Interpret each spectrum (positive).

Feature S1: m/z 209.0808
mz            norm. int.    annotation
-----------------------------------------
149.060       1.00          C9H9O2+ (loss of C2H4O2)
121.065       0.94          C8H9O+ (loss of C3H4O3)
203.938       0.45
194.021       0.42
177.055       0.35          C10H9O3+ (loss of CH4O)
93.070        0.29          C7H9+
191.070       0.22          C11H11O3+ (loss of H2O)
159.044       0.17          C10H7O2+ (loss of CH6O2)
185.928       0.16
131.049       0.15          C9H7O+ (loss of C2H6O3)
Call: Neutral formula C11H14O5 ([M+H-H2O]+); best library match Genipin, SMILES COC(=O)C1=COC(O)C2C(CO)=CCC12. (Lipids and lipid-like molecules > Prenol lipids). Observed at 95 s.

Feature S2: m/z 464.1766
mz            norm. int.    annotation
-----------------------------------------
147.044       1.00          C9H7O2+
189.054       0.45          C11H9O3+
175.039       0.21          C10H7O3+
165.055       0.15          C9H9O3+
179.070       0.14          C10H11O3+
119.049       0.11          C8H7O+
207.065       0.09          C11H11O4+
148.047       0.08
190.058       0.04
193.049       0.04          C10H9O4+
Call: C19H26O12, seen as [M+NH4]+. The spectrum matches Daphylloside, O(CC1=CC(O)C2C(C(=O)OC)=COC(OC3OC(CO)C(O)C(O)C3O)C12)C(C)=O (MSI level 2). Isomers are not excluded. (Prenol lipids). Observed at 104 s.

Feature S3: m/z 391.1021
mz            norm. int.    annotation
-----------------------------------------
361.055       1.00          C17H13O9+ (loss of C2H6)
391.102       0.90          precursor
149.023       0.86          C8H5O3+
376.078       0.67          C18H16O9+•
375.071       0.65          C18H15O9+ (loss of CH4)
358.068       0.52          C18H14O8+•
333.060       0.31          C16H13O8+ (loss of C3H6O)
343.044       0.18          C17H11O8+ (loss of C2H8O)
137.060       0.18
359.074       0.13
Call: [M+H]+ of C19H18O9. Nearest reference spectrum 5,7-dihydroxy-2-(3-hydroxy-4,5-dimethoxyphenyl)-3,6-dimethoxy-4H-chromen-4-one, COc1cc(-c2oc3cc(O)c(OC)c(O)c3c(=O)c2OC)cc(O)c1OC; the fit is partial, so an isomer is as likely. Belongs to Phenylpropanoids and polyketides / Flavonoids. Observed at 221 s.

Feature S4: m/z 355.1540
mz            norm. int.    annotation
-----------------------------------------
177.091       1.00          C11H13O2+
305.117       0.65          C20H17O3+ (loss of CH6O2)
177.055       0.34          C10H9O3+
149.060       0.29          C9H9O2+
137.060       0.28          C8H9O2+
121.065       0.22          C8H9O+ methoxybenzyl
165.054       0.18          C9H9O3+
151.075       0.18          C9H11O2+ (*Cc1ccc(OC)c(OC)c1)
306.123       0.12
295.132       0.12
Call: Neutral formula C21H24O6 ([M+H-H2O]+); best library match arctigenin, SMILES COc1cc(CC2C(=O)OCC2Cc2ccc(OC)c(OC)c2)ccc1O. Regioisomers cannot be ruled out by MS2. Belongs to Lignans, neolignans and related compounds > Furanoid lignans. Observed at 222 s.

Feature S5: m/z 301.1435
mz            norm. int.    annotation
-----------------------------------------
270.125       1.00          C17H18O3+•
286.120       0.49          C17H18O4+•
255.101       0.17          C16H15O3+ (loss of C2H6O)
271.129       0.09
301.143       0.08          precursor
271.096       0.07          C16H15O4+ (loss of C2H6)
287.123       0.04
227.106       0.02          C15H15O2+ (loss of C3H6O2)
256.106       0.02
211.075       0.02
Call: [M+H]+ of 2,3,5,7-tetramethoxy-9,10-dihydrophenanthrene (C18H20O4); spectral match. COc1cc2c(c(OC)c1)-c1cc(OC)c(OC)cc1CC2. (Benzenoids > Phenanthrenes and derivatives). Observed at 309 s.

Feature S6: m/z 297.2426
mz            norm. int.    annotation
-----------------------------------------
71.086        1.00          C5H11+
99.081        0.59          C6H11O+
81.070        0.44          C6H9+
95.086        0.35          C7H11+
147.117       0.29
67.055        0.26          C5H7+
57.070        0.20          C4H9+
83.086        0.17          C6H11+
109.101       0.17          C8H13+
107.086       0.16          C8H11+
Call: [M+H]+ of FA 18:2;O, C18H32O3; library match, given at the level the spectrum supports. The places of the oxygens and of any double bond are not determined. Belongs to fatty acid. Observed at 325 s.

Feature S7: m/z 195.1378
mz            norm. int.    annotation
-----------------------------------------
81.070        1.00          C6H9+
95.086        0.63          C7H11+
93.070        0.59          C7H9+
67.055        0.48          C5H7+
135.117       0.40
107.086       0.39          C8H11+ (loss of C4H8O2)
79.055        0.31          C6H7+
121.101       0.30
177.164       0.28
69.070        0.23          C5H9+
Call: [M+H]+ of C12H18O2. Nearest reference: FA 12:3; the fit is partial. Class: fatty acid. Observed at 355 s.

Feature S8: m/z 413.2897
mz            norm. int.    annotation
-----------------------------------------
83.086        1.00          C6H11+
95.086        0.98          C7H11+
69.070        0.88          C5H9+
81.070        0.87          C6H9+
121.101       0.76
135.117       0.75
109.101       0.71          C8H13+
97.102        0.67          C7H13+
149.132       0.51
67.055        0.47          C5H7+
Call: C23H40O6, [M+H]+: 2-[(E)-11-hydroxy-6-(hydroxymethyl)-2,4,8,10-tetramethyldodec-2-enylidene]-4-methylpentanedioic acid or an isomer (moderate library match). CC(=CC(C)CC(CO)CC(C)CC(C)C(C)O)C=C(CC(C)C(=O)O)C(=O)O Branching and double-bond position are not determined by this spectrum. (Prenol lipids). Observed at 406 s.

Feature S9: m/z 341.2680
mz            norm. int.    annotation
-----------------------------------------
341.266       1.00          precursor
95.086        0.62          C7H11+
81.070        0.50          C6H9+
83.086        0.40          C6H11+
69.070        0.39          C5H9+
97.102        0.34
121.101       0.33
67.055        0.28          C5H7+
107.086       0.28          C8H11+
109.101       0.27          C8H13+
Call: Formula C20H36O4, ion [M+H]+. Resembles 11-deoxy Prostaglandin F1-beta (CCCCCC(O)C=CC1CCC(O)C1CCCCCCC(=O)O) but not peak for peak; possibly an isomer. Belongs to Lipids and lipid-like molecules > Fatty Acyls. Observed at 408 s.

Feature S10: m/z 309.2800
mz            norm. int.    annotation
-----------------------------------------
69.071        1.00          C5H9+
81.071        0.94          C6H9+
95.086        0.90          C7H11+
83.086        0.89          C6H11+
97.102        0.79          C7H13+
109.102       0.75          C8H13+
67.055        0.49          C5H7+
133.101       0.44
245.227       0.42          C18H29+ (loss of C2H8O2)
121.101       0.39
Call: Best formula C20H36O2 as [M+H]+; not identified further. Observed at 501 s.

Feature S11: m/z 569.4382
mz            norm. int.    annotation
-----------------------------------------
109.102       1.00          C8H13+
95.086        0.69          C7H11+
119.086       0.64          C9H11+
121.102       0.54
133.101       0.46
145.102       0.46          C11H13+
107.086       0.46          C8H11+
81.071        0.45
89.060        0.41
69.071        0.41
Call: C40H56O2, [M+H]+: Zeaxanthin or an isomer (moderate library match). CC(C=CC=C(C)C=CC1=C(C)CC(O)CC1(C)C)=CC=CC=C(C)C=CC=C(C)C=CC1=C(C)CC(O)CC1(C)C. Class: Prenol lipids. Observed at 508 s.

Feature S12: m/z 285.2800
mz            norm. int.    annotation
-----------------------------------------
57.071        1.00          C4H9+
71.086        0.55          C5H11+
85.102        0.31
89.061        0.30
69.071        0.27          C5H9+
103.076       0.24          C5H11O2+
83.086        0.20          C6H11+
55.055        0.17
95.086        0.15          C7H11+
257.249       0.15
Call: Level 3: C18H36O2 | [M+H]+ | Methyl heptadecanoate or isomer | C(CCCCCCCCCCC)CCCCC(=O)OC Chain isomers are possible. Belongs to Lipids and lipid-like molecules / Fatty Acyls. Observed at 521 s.

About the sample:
Organism: Euphorbiaceae
Instrument: Q-Exactive Plus
Preparation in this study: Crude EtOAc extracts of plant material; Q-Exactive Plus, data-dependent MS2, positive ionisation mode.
Method: Q-Exactive Plus, ddMS2, positive mode
Material: plant crude extract
Extract: ethyl acetate
Setting: New Caledonia
Study: New Caledonian Euphorbiaceae part1
MassIVE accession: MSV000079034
